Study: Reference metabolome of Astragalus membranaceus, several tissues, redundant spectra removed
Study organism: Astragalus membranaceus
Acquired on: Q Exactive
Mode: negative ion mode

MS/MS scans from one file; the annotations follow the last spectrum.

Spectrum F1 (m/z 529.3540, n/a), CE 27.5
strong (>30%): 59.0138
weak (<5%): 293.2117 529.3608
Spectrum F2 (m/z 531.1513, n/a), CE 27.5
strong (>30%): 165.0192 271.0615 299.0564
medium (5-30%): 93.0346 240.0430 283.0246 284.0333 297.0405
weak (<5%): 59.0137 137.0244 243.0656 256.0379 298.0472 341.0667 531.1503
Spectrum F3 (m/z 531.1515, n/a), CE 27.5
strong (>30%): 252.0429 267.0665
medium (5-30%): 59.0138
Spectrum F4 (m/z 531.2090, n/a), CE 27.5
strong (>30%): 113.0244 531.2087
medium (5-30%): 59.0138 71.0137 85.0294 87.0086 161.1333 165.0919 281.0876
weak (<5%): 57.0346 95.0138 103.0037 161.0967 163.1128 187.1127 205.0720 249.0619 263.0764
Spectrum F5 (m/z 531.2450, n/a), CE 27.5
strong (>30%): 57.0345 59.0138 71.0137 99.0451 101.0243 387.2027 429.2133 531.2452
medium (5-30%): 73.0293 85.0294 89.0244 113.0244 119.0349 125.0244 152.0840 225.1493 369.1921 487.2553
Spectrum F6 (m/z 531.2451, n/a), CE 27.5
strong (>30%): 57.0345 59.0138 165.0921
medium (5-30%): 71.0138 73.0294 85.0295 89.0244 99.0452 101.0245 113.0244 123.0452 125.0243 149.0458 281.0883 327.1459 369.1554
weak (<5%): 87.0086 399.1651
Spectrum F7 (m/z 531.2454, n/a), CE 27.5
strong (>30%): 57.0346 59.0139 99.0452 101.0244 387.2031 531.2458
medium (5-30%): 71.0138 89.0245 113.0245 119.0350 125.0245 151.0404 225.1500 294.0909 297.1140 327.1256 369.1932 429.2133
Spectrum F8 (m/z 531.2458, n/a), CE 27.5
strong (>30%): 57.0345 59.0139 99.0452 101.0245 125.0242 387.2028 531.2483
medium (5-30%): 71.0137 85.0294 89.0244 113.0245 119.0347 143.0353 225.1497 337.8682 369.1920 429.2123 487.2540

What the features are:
F1 (529.3540): Composition C32H49O6-; not identified further. (p = 0.96).
Peaks: m/z 59.0138 C2H3O2-
F2 (531.1513): Ion C26H27O12-, likely [M-H]- of C26H28O12; structure open. Class: Flavonoids.
Peaks: m/z 531.1503 C26H27O12- (precursor); m/z 299.0564 C16H11O6-; m/z 297.0405 C16H9O6-; m/z 284.0333 C15H8O6-•; m/z 271.0615 C15H11O5-; m/z 165.0192 C8H5O4-; m/z 93.0346 C6H5O-
F3 (531.1515): Composition C26H27O12-; not identified further.
Peaks: m/z 267.0665 C16H11O4-; m/z 252.0429 C15H8O4-•; m/z 59.0138 C2H3O2-
F4 (531.2090): Ion C24H35O13-, likely [M-H]- of C24H36O13; structure open.
Peaks: m/z 531.2087 C24H35O13- (precursor); m/z 281.0876 C10H17O9-; m/z 249.0619 C9H13O8-; m/z 205.0720 C8H13O6-; m/z 187.1127 C13H15O-; m/z 165.0919 C10H13O2-; m/z 163.1128 C11H15O-; m/z 161.1333 C12H17-; m/z 161.0967 C11H13O-; m/z 113.0244 C5H5O3-; m/z 103.0037 C3H3O4-; m/z 95.0138 C5H3O2-; m/z 87.0086 C3H3O3-; m/z 85.0294 C4H5O2-; m/z 71.0137 C3H3O2-; m/z 59.0138 C2H3O2-; m/z 57.0346 C3H5O-
F5 (531.2450): Composition C25H39O12-; not identified further. Class: Saccharolipids. (p = 1.00).
Peaks: m/z 531.2452 C25H39O12- (precursor); m/z 487.2553 C24H39O10- loss of CO2; m/z 429.2133 C21H33O9-; m/z 387.2027 C19H31O8-; m/z 369.1921 C19H29O7-; m/z 225.1493 C13H21O3-; m/z 125.0244 C6H5O3-; m/z 119.0349 C4H7O4-; m/z 113.0244 C5H5O3-; m/z 101.0243 C4H5O3-; m/z 99.0451 C5H7O2-; m/z 89.0244 C3H5O3-; m/z 85.0294 C4H5O2-; m/z 73.0293 C3H5O2-; m/z 71.0137 C3H3O2-; m/z 59.0138 C2H3O2-; m/z 57.0345 C3H5O-
F6 (531.2451): Ion formula probably C25H39O12-.
Peaks: m/z 369.1554 C18H25O8-; m/z 327.1459 C16H23O7-; m/z 281.0883 C10H17O9-; m/z 165.0921 C10H13O2-; m/z 149.0458 C5H9O5-; m/z 125.0243 C6H5O3-; m/z 123.0452 C7H7O2-; m/z 113.0244 C5H5O3-; m/z 101.0245 C4H5O3-; m/z 99.0452 C5H7O2-; m/z 89.0244 C3H5O3-; m/z 87.0086 C3H3O3-; m/z 85.0295 C4H5O2-; m/z 73.0294 C3H5O2-; m/z 71.0138 C3H3O2-; m/z 59.0138 C2H3O2-; m/z 57.0345 C3H5O-
F7 (531.2454): Ion C25H39O12-, likely [M-H]- of C25H40O12; structure open. Class: Saccharolipids.
Peaks: m/z 531.2458 C25H39O12- (precursor); m/z 429.2133 C21H33O9-; m/z 387.2031 C19H31O8-; m/z 369.1932 C19H29O7-; m/z 225.1500 C13H21O3-; m/z 151.0404 C8H7O3-; m/z 125.0245 C6H5O3-; m/z 119.0350 C4H7O4-; m/z 113.0245 C5H5O3-; m/z 101.0244 C4H5O3-; m/z 99.0452 C5H7O2-; m/z 89.0245 C3H5O3-; m/z 71.0138 C3H3O2-; m/z 59.0139 C2H3O2-; m/z 57.0346 C3H5O-
F8 (531.2458): Ion C25H39O12-, likely [M-H]- of C25H40O12; structure open. Class: Saccharolipids. (p = 0.98).
Peaks: m/z 531.2483 C25H39O12- (precursor); m/z 487.2540 C24H39O10- loss of CO2; m/z 429.2123 C21H33O9-; m/z 387.2028 C19H31O8-; m/z 369.1920 C19H29O7-; m/z 225.1497 C13H21O3-; m/z 143.0353 C6H7O4-; m/z 125.0242 C6H5O3-; m/z 119.0347 C4H7O4-; m/z 113.0245 C5H5O3-; m/z 101.0245 C4H5O3-; m/z 99.0452 C5H7O2-; m/z 89.0244 C3H5O3-; m/z 85.0294 C4H5O2-; m/z 71.0137 C3H3O2-; m/z 59.0139 C2H3O2-; m/z 57.0345 C3H5O-
